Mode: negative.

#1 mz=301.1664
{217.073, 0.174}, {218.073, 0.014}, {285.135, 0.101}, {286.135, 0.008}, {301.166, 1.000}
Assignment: Ion formula C15H25O6-; adduct and structure open. Another ion of the same compound would help confirm this. Estimated probability 0.91. Retention 409 s. Collision energy 30.
Peak formulas, by exact mass: 217.073: C9H13O6- loss of C6H12; 285.135: C14H21O6- loss of CH4; 301.166: C15H25O6- (precursor)

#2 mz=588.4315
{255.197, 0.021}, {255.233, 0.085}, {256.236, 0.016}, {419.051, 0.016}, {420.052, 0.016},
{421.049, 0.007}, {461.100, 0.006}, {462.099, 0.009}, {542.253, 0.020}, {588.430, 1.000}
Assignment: Ion C32H62NO6S-, likely [M-H]- of C32H63NO6S; structure open. Class: Fatty Acyls. Estimated probability 0.94. Retention 412 s. Collision energy 30.
Peak formulas, by exact mass: 255.197: C15H27O3-; 255.233: C16H31O2-; 588.430: C32H62NO6S- (precursor)
Possible structures for C32H63NO6S [M-H]- (probability): CC(C)CCCCCCCCCCCC(O)C(CS(=O)(=O)O)NC(=O)C(=O)CCCCCCCCCCC(C)C 0.30; CCCCCC=CCCCCCCC(O)C(=O)NC(CS(=O)(=O)O)C(O)CCCCCCCCCCCCCC 0.27; not listed 0.43

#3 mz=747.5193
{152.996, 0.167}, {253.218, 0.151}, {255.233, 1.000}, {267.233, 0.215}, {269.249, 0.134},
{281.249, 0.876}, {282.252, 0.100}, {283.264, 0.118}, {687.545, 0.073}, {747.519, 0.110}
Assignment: PG 16:0_18:1, C40H77O10P, [M-H]-; phosphatidylglycerol (or its isomer BMP) by its class-specific fragments. Chain lengths come from the fragments; sn-positions and double-bond positions are open. Retention 415 s. Collision energy 30.
Peak formulas, by exact mass: 152.996: C3H6O5P-; 253.218: C16H29O2-; 255.233: C16H31O2-; 267.233: C17H31O2-; 269.249: C17H33O2-; 281.249: C18H33O2-; 283.264: C18H35O2-; 747.519: C40H76O10P- (precursor)

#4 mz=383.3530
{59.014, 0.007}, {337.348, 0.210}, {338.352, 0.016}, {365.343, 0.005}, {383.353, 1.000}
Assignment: Ion formula C24H47O3-; adduct and structure open. Class: Fatty Acyls. Estimated probability 1.00. Retention 415 s. Collision energy 30.
Peak formulas, by exact mass: 337.348: C23H45O- loss of CH2O2; 383.353: C24H47O3- (precursor)

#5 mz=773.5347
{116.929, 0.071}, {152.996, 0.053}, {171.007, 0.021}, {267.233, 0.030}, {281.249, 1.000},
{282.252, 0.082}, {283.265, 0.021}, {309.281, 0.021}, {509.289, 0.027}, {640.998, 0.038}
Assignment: PG 18:1_18:1, C42H79O10P, [M-H]-; phosphatidylglycerol (or its isomer BMP) by its class-specific fragments. Retention 419 s. Collision energy 30.
Peak formulas, by exact mass: 152.996: C3H6O5P-; 281.249: C18H33O2-

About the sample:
Acquired on: Thermo Orbitrap Exploris 120
Study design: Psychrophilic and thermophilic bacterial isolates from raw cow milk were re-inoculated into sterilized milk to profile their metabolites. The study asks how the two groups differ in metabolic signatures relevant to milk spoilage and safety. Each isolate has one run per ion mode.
Group: thermophile
Treatment: thermophilic isolate inoculated, 55 C for 48 hours
Method: negative ion mode
Strain: isolate ER1
Material: sterilized milk culture
Title: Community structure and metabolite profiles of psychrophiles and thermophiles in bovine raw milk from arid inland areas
